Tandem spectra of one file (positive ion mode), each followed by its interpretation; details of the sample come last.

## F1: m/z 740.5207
#1 [91.0538, 6] [C7H7+]
#2 [95.0852, 11] [C7H11+]
#3 [109.1008, 7] [C8H13+]
#4 [119.0852, 9] [C9H11+]
#5 [133.1010, 7] [C10H13+]
#6 [203.1791, 13] [C15H23+]
#7 [239.2364, 9] [C16H31O+]
#8 [313.2732, 81] [C19H37O3+]
#9 [330.2787, 8] [C22H36NO+]
#10 [599.5024, 100] [C39H67O4+ (C2H8NO4P lost)]
-> Ion formula C41H75NO8P+; adduct and structure open. Confidence 1.00. Elutes at 19.1 min.

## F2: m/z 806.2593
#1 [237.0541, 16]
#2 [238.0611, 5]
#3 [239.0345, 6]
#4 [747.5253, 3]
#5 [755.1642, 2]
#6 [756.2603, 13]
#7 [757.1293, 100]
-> No annotation. Elutes at 20.1 min.

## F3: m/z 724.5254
#1 [91.0538, 12] [C7H7+]
#2 [95.0852, 12] [C7H11+]
#3 [119.0854, 18] [C9H11+]
#4 [121.1011, 11] [C9H13+]
#5 [129.0545, 13] [C6H9O3+]
#6 [133.1011, 14] [C10H13+]
#7 [203.1792, 21] [C15H23+]
#8 [266.2840, 31] [C18H36N+]
#9 [361.2733, 100] [C23H37O3+]
#10 [364.2605, 40] [C18H39NO4P+]
-> Ion formula C41H75NO7P+; adduct and structure open. Confidence 1.00. Elutes at 20.1 min.

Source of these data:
Sample origin: Homo sapiens
MS platform: LTQ Velos ETD
Study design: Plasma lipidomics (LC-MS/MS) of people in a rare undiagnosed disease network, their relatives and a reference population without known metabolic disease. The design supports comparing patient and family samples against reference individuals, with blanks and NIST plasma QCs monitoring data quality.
Sample metadata: clinical group: undiagnosed disease network participant (proband or relative); material: blood plasma; method: LC-MS/MS lipidomics positive mode
Data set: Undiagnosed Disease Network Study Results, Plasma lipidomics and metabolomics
